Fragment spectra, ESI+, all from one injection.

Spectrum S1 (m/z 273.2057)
pic 55.0549 intensité 4
pic 57.0341 intensité 100 (C3H5O+)
pic 61.0290 intensité 21 (C2H5O2+)
pic 69.0705 intensité 4
pic 75.0446 intensité 4
pic 83.0860 intensité 8 (C6H11+)
pic 97.1015 intensité 3
pic 117.0547 intensité 88 (C5H9O3+)
Assignment: Ion C15H29O4+, likely [M+H]+ of C15H28O4; structure open. Estimated probability 0.94. Retention time: 266 s.
Possible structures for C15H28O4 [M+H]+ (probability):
- (2-nonyl-1,3-dioxolan-4-yl)methyl acetate, CCCCCCCCCC1OCC(COC(C)=O)O1, p=0.43
- something else, p=0.57

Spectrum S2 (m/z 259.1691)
pic 69.0704 intensité 26 (C5H9+)
pic 71.0494 intensité 4 (C4H7O+)
pic 73.0651 intensité 5 (C4H9O+)
pic 97.0649 intensité 5 (C6H9O+)
pic 129.0698 intensité 6 (C10H9+)
pic 145.1010 intensité 12 (C11H13+)
pic 155.0859 intensité 8 (C12H11+)
pic 157.1010 intensité 100 (C12H13+)
pic 159.1166 intensité 12 (C12H15+)
pic 181.1008 intensité 9 (C14H13+ (loss of C3H10O2))
pic 195.1160 intensité 6
pic 199.1123 intensité 10 (C14H15O+ (loss of C3H8O))
pic 220.9725 intensité 5
pic 223.1478 intensité 10 (C17H19+ (loss of 2 H2O))
pic 241.1568 intensité 5
pic 259.1680 intensité 10 (precursor)
Assignment: Ion formula C17H23O2+; adduct and structure open. Estimated probability 1.00. Retention time: 265 s.

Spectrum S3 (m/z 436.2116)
pic 69.0705 intensité 17 (C5H9+)
pic 73.0653 intensité 3
pic 97.0649 intensité 4 (C6H9O+)
pic 131.0856 intensité 8 (C10H11+)
pic 143.0854 intensité 100 (C11H11+)
pic 145.1011 intensité 9 (C11H13+)
pic 209.1323 intensité 21 (C16H17+)
pic 219.9991 intensité 3
pic 227.1430 intensité 22 (C16H19O+)
pic 245.1533 intensité 31 (C16H21O2+)
Assignment: Best ion formula, uncertain: C26H30NO5+. Estimated probability 0.51. Retention time: 261 s.

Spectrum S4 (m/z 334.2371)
pic 57.0705 intensité 10 (C4H9+)
pic 74.0969 intensité 100 (C4H12N+)
pic 136.0757 intensité 7 (C8H10NO+)
pic 334.2341 intensité 18 (precursor)
Assignment: Ion formula C20H32NO3+; adduct and structure open. Estimated probability 0.98. Retention time: 260 s.

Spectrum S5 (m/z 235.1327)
pic 55.0183 intensité 6 (C3H3O+)
pic 57.0705 intensité 12 (C4H9+)
pic 91.0545 intensité 7 (C7H7+)
pic 105.0700 intensité 26 (C8H9+)
pic 115.0540 intensité 6 (C9H7+)
pic 117.0700 intensité 9 (C9H9+)
pic 119.0489 intensité 4
pic 128.0618 intensité 7
pic 129.0698 intensité 51 (C10H9+)
pic 131.0854 intensité 5 (C10H11+)
pic 141.0696 intensité 14 (C11H9+ (loss of C3H10O3))
pic 143.0854 intensité 100 (C11H11+ (loss of C3H8O3))
pic 157.1010 intensité 54 (C12H13+ (loss of C2H6O3))
pic 159.0800 intensité 3
pic 167.0851 intensité 10 (C13H11+ (loss of CH8O3))
pic 175.1108 intensité 5
pic 179.1060 intensité 12 (C11H15O2+ (loss of C3H4O))
pic 185.0958 intensité 10 (C13H13O+ (loss of CH6O2))
pic 203.1064 intensité 4 (C13H15O2+ (loss of CH4O))
pic 235.1328 intensité 12 (precursor)
Assignment: Ion formula C14H19O3+; adduct and structure open. Estimated probability 1.00. Retention time: 257 s.

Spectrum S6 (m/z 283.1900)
pic 55.0185 intensité 8 (C3H3O+)
pic 55.0549 intensité 6 (C4H7+)
pic 57.0705 intensité 24 (C4H9+)
pic 69.0704 intensité 8 (C5H9+)
pic 71.0860 intensité 5 (C5H11+)
pic 81.0703 intensité 4 (C6H9+)
pic 83.0860 intensité 8 (C6H11+)
pic 97.0649 intensité 5 (C6H9O+)
pic 97.1015 intensité 6 (C7H13+)
pic 111.0441 intensité 7 (C6H7O2+)
pic 125.0597 intensité 49 (C7H9O2+)
pic 125.0961 intensité 21 (C8H13O+)
pic 127.0753 intensité 8 (C7H11O2+)
pic 139.1117 intensité 5 (C9H15O+)
pic 153.0908 intensité 5 (C9H13O2+)
pic 167.1064 intensité 18 (C10H15O2+)
pic 181.1220 intensité 16 (C11H17O2+)
pic 209.1896 intensité 13 (C14H25O+ (loss of C2H2O3))
pic 237.1845 intensité 100 (C15H25O2+ (loss of CH2O2))
pic 247.0503 intensité 6
pic 265.0605 intensité 31
pic 265.1793 intensité 91 (C16H25O3+ (loss of H2O))
pic 268.9786 intensité 3
Assignment: Ion formula C16H27O4+; adduct and structure open. Estimated probability 0.99. Retention time: 267 s.

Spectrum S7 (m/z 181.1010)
pic 55.0548 intensité 7 (C4H7+)
pic 81.0701 intensité 5 (C6H9+)
pic 83.0858 intensité 4
pic 91.9422 intensité 2
pic 93.0703 intensité 4 (C7H9+ (loss of C7H4))
pic 95.0858 intensité 5
pic 97.0650 intensité 3
pic 97.1015 intensité 3
pic 107.0857 intensité 6
pic 118.1078 intensité 2
pic 121.1006 intensité 5
pic 153.0691 intensité 5 (C12H9+ (loss of C2H4))
pic 153.1381 intensité 3
pic 163.1474 intensité 9
pic 165.0697 intensité 9 (C13H9+ (loss of CH4))
pic 166.0773 intensité 39 (C13H10+•)
pic 179.0857 intensité 3
pic 181.1005 intensité 100 (precursor)
Assignment: Ion formula C14H13+; adduct and structure open. Estimated probability 0.99. Retention time: 267 s.

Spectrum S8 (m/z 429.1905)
pic 69.0340 intensité 4
pic 81.0339 intensité 6 (C5H5O+)
pic 105.0702 intensité 5 (C8H9+)
pic 119.0856 intensité 51 (C9H11+)
pic 133.0648 intensité 100 (C9H9O+)
pic 225.0338 intensité 3
pic 241.0598 intensité 5
Assignment: Best ion formula, uncertain: C24H29O7+. Estimated probability 0.88. Retention time: 261 s.

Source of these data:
Organisms in the study include: Pseudomonas fluorescens CHA0, Pseudomonas donghuensis, Pseudomonas chlororaphis
Instrument: Q Exactive HF
Preparation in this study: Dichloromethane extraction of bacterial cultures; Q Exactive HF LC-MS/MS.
Extract: dichloromethane
Data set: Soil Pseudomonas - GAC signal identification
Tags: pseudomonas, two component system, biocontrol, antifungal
